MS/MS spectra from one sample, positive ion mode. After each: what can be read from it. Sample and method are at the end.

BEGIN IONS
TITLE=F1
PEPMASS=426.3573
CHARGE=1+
60.0812 13 C3H10N+
85.0285 100 C4H5O2+
426.3575 40 precursor
END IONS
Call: The ion is C25H48NO4+. (p = 1.00). Observed at 417 s.

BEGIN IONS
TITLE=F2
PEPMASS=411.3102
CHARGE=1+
69.0338 100 C4H5O+
69.0701 29 C5H9+
81.0702 44 C6H9+
83.0856 35 C6H11+
95.0853 41 C7H11+
109.1012 29 C8H13+
121.1012 38 C9H13+
129.0545 43 C6H9O3+
135.1167 33 C10H15+
411.3082 30 precursor
END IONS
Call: The ion is C24H43O5+. (p = 1.00). Observed at 418 s.
Possible structures (probability): Sorbitan monooleate, CCCCCCCCC=CCCCCCCCC(=O)OCC(O)C1OCC(O)C1O as [M+H-H2O]+ 0.30; CCCCCCCCC=CCCCCCCCC(=O)OC1COC2C(O)COC12 as [M+H]+ 0.12; CCCCCCCCC=CCCCCCCCC(=O)OC(CO)C1OCC(O)C1O as [M+H-H2O]+ 0.03; something else 0.55

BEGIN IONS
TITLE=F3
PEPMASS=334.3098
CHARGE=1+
58.0655 41
67.0546 42 C5H7+
81.0700 63 C6H9+
84.9599 32
91.0542 100 C7H7+
92.0577 51
95.0856 86 C7H11+
109.1010 55 C8H13+
241.2722 32
317.2816 49
END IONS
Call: The ion is C22H40NO+. (p = 1.00). Observed at 419 s.

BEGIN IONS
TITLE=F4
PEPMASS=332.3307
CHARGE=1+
58.0656 18 C3H8N+
91.0542 58 C7H7+
240.2683 27 C16H34N+
241.2716 3
269.1425 3
332.3308 100 precursor
END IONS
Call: The ion is C23H42N+. Class: Benzene and substituted derivatives. (p = 1.00). Observed at 419 s.

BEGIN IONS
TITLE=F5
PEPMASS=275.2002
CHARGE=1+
81.0700 24 C6H9+
145.1013 22 C11H13+
159.1165 20 C12H15+
173.1325 59 C13H17+
177.1266 19 C12H17O+
229.1951 35 C17H25+
239.1795 17 C18H23+
247.2062 23 C17H27O+
257.1897 42 C18H25O+
275.2003 100 precursor
END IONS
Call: The ion is C18H27O2+. (p = 1.00). Observed at 420 s.

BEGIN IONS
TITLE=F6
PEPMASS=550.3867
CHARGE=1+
60.0813 5 C3H10N+
86.0964 19 C5H12N+
104.1069 85 C5H14NO+
124.9997 8 C2H6O4P+
184.0733 100 C5H15NO4P+
532.3750 4
550.3872 10 precursor
END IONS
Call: [M+H]+ of LPC 20:1, C28H56NO7P (rule-based lipid annotation). Observed at 421 s.

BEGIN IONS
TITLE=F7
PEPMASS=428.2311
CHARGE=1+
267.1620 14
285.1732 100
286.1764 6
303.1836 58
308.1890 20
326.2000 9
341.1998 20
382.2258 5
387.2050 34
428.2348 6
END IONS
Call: No annotation. Observed at 422 s.

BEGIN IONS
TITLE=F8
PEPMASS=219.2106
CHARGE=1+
67.0545 16 C5H7+
81.0700 33 C6H9+
93.0699 38 C7H9+
95.0855 30 C7H11+
107.0855 36 C8H11+
121.1011 58 C9H13+
135.1167 73 C10H15+
149.1324 43 C11H17+
163.1481 23 C12H19+
219.2107 100 precursor
END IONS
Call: The ion is C16H27+. (p = 1.00). Observed at 423 s.

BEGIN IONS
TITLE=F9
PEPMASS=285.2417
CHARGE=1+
57.0340 23 C3H5O+
57.0703 63 C4H9+
69.0702 17 C5H9+
71.0858 54 C5H11+
81.0701 18 C6H9+
85.1013 28 C6H13+
95.0855 37 C7H11+
109.1011 20 C8H13+
229.2164 11 C14H29O2+
285.2420 100 precursor
END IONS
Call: Ion formula probably C17H33O3+. (p = 0.80). Observed at 423 s.

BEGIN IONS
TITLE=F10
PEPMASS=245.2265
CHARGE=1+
81.0699 20 C6H9+
95.0854 21 C7H11+
121.1012 27 C9H13+
133.1010 28 C10H13+
135.1167 19 C10H15+
147.1167 23 C11H15+
149.1323 20 C11H17+
161.1322 29 C12H17+
175.1476 22 C13H19+
245.2261 100 precursor
END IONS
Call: The ion is C18H29+. Possibly formed in the source. (p = 1.00). Observed at 424 s.

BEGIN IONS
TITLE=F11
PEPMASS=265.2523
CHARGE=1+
69.0702 57 C5H9+
81.0700 56 C6H9+
83.0856 58 C6H11+
95.0855 64 C7H11+
97.1012 44 C7H13+
109.1012 38 C8H13+
121.1012 43 C9H13+
135.1167 42 C10H15+
247.2420 48 C18H31+
265.2524 100 precursor
END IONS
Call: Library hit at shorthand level: FA 18:1 | C18H34O2 | [M+H-H2O]+. Observed at 426 s.

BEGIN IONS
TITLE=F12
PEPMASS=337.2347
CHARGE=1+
69.0702 20 C5H9+
81.0701 21 C6H9+
83.0855 17 C6H11+
95.0854 19 C7H11+
97.1010 17 C7H13+
109.1011 13 C8H13+
123.0416 100 C5H8NaO2+
125.0209 59 C4H6NaO3+
249.1822 37 C14H26NaO2+
337.2333 69 precursor
END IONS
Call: The ion is C18H34NaO4+. This ion alone may not settle the call. (p = 0.97). Observed at 427 s.

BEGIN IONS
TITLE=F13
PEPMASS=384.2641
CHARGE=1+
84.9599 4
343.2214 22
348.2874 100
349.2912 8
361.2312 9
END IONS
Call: No annotation. Observed at 427 s.

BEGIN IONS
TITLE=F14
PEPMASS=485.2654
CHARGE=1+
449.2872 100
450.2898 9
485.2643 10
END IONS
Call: Not annotated. Observed at 429 s.

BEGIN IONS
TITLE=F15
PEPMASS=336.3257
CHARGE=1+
67.0545 42 C5H7+
69.0701 62 C5H9+
81.0700 90 C6H9+
83.0856 65 C6H11+
95.0854 100 C7H11+
97.1011 57 C7H13+
109.1011 67 C8H13+
301.2882 42 C22H37+
319.2990 83 C22H39O+
336.3258 49 precursor
END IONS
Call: C22H42NO+; most likely C22H41NO as [M+H]+. No structure assigned. (p = 0.94). Observed at 430 s.

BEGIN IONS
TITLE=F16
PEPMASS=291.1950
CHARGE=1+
67.0546 35 C5H7+
79.0544 17 C6H7+
81.0701 17 C6H9+
93.0699 18 C7H9+
107.0855 27 C8H11+
109.1012 21 C8H13+
165.0909 100 C10H13O2+
193.1224 49 C12H17O2+
245.1898 26 C17H25O+
291.1953 38 precursor
END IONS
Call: The ion is C18H27O3+. (p = 0.98). Observed at 433 s.

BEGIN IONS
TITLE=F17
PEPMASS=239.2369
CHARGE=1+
57.0703 31 C4H9+
67.0546 20 C5H7+
69.0702 19 C5H9+
71.0494 47 C4H7O+
71.0858 20 C5H11+
81.0700 31 C6H9+
83.0856 20 C6H11+
95.0855 42 C7H11+
109.1011 23 C8H13+
239.2367 100 precursor
END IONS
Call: The ion is C16H31O+. Class: Fatty Acyls. (p = 1.00). Observed at 434 s.

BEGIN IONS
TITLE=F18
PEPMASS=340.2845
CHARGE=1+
60.0448 35 C2H6NO+
69.0702 16 C5H9+
81.0700 12 C6H9+
83.0856 17 C6H11+
95.0854 12 C7H11+
97.1011 13 C7H13+
142.1590 11 C9H20N+
280.2628 16 C18H34NO+
298.2734 29 C18H36NO2+
340.2845 100 precursor
END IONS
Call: The ion is C20H38NO3+. (p = 1.00). Observed at 435 s.

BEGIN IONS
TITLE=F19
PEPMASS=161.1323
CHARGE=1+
67.0545 6 C5H7+
79.0544 9 C6H7+
81.0701 8 C6H9+
91.0543 18 C7H7+
93.0699 7 C7H9+
105.0699 22 C8H9+
119.0855 40 C9H11+
119.9569 11
133.1011 27 C10H13+
161.1325 100 precursor
END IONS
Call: The ion is C12H17+. Possibly formed in the source. (p = 0.99). Observed at 437 s.

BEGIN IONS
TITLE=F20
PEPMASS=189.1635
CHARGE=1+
81.0700 12 C6H9+
91.0542 13 C7H7+
95.0855 20 C7H11+
105.0699 15 C8H9+
107.0854 20 C8H11+
119.0855 20 C9H11+
121.1010 16 C9H13+
133.1012 33 C10H13+
147.1167 21 C11H15+
189.1636 100 precursor
END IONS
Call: The ion is C14H21+. (p = 1.00). Observed at 438 s.

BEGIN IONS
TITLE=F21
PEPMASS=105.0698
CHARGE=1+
53.0391 5 C4H5+
58.0656 9
60.0812 4
60.9580 2
64.9276 2
65.0389 17 C5H5+
79.0544 18 C6H7+
95.0493 2
103.0542 15
105.0698 100 precursor
END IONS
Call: The ion is C8H9+. (p = 0.97). Observed at 438 s.
Possible structures for C8H10O [M+H-H2O]+ (probability): 2-Phenylethanol, OCCc1ccccc1 0.15; 1-Phenylethanol, CC(O)c1ccccc1 0.07; 4-Ethylphenol, CCc1ccc(O)cc1 0.06; something else 0.72

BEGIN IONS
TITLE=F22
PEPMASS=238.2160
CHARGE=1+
57.0704 82 C4H9+
69.0701 80 C5H9+
81.0701 100 C6H9+
83.0857 67 C6H11+
95.0854 93 C7H11+
97.1011 39 C7H13+
109.1011 58 C8H13+
121.1011 40 C9H13+
203.1793 62 C15H23+
238.2171 84 precursor
END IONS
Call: The ion is C15H28NO+. (p = 0.97). Observed at 439 s.

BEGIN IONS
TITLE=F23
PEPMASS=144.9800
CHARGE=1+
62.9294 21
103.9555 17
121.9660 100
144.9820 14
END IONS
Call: Unassigned. Observed at 440 s.

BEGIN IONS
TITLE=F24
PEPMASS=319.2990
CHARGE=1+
67.0546 59 C5H7+
81.0700 85 C6H9+
93.0698 25 C7H9+
95.0855 100 C7H11+
107.0854 23 C8H11+
109.1011 63 C8H13+
121.1011 39 C9H13+
123.1170 27 C9H15+
135.1165 23 C10H15+
319.2984 78 precursor
END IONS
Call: The ion is C22H39O+. (p = 1.00). Observed at 440 s.

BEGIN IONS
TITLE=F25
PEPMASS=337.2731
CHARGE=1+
57.0339 24 C3H5O+
67.0546 48 C5H7+
69.0701 45 C5H9+
81.0700 80 C6H9+
83.0857 34 C6H11+
95.0855 83 C7H11+
97.1013 26 C7H13+
109.1012 52 C8H13+
123.1166 24 C9H15+
337.2733 100 precursor
END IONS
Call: The ion is C21H37O3+. (p = 1.00). Observed at 442 s.

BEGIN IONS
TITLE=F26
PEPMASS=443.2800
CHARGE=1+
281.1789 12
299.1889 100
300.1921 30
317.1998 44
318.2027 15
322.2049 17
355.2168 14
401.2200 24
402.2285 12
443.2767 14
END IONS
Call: Not annotated. Observed at 444 s.

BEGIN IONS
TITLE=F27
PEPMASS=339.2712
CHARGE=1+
67.0545 17 C5H7+
69.0702 15 C5H9+
75.0263 30 C3H7S+
81.0700 20 C6H9+
93.0366 37 C3H9OS+
95.0855 25 C7H11+
109.1012 17 C8H13+
173.0989 14 C9H17OS+
321.2605 18 C21H37S+
339.2713 100 precursor
END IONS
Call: Level 4: C21H39OS+. Observed at 444 s.

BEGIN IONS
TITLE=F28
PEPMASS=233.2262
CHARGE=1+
81.0700 37 C6H9+
93.0699 36 C7H9+
95.0855 41 C7H11+
107.0855 40 C8H11+
109.1012 18 C8H13+
121.1011 60 C9H13+
135.1167 70 C10H15+
149.1325 44 C11H17+
163.1482 20 C12H19+
233.2262 100 precursor
END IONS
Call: The ion is C17H29+. (p = 1.00). Observed at 446 s.

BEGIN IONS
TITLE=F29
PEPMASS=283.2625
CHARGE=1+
55.0547 16 C4H7+
67.0545 16 C5H7+
69.0702 34 C5H9+
81.0700 40 C6H9+
83.0857 34 C6H11+
95.0855 50 C7H11+
97.1012 23 C7H13+
109.1012 30 C8H13+
123.1168 14 C9H15+
283.2623 100 precursor
END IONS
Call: C18H35O2+; most likely C18H34O2 as [M+H]+. No structure assigned. (p = 0.82). Observed at 446 s.

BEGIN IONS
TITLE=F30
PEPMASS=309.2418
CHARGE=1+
81.0701 21 C6H9+
83.0857 24 C6H11+
95.0856 34 C7H11+
107.0854 21 C8H11+
109.1013 25 C8H13+
121.1012 21 C9H13+
165.1273 23 C11H17O+
249.2197 40
268.2627 34
277.2157 100 C18H29O2+
END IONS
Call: The ion is C19H33O3+. (p = 0.99). Observed at 449 s.

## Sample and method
Organism: Mus musculus
Acquired on: Q Exactive
This injection: treatment: control (no sleep deprivation); extract: methanol-water (4:1); strain: C57BL/6N; material: serum; method: C18 reverse phase, positive mode, Q Exactive; health: healthy
Data set: ONR Primary - plasma
Tags: sleep, GNPS, plasma, metabolomics
Accession: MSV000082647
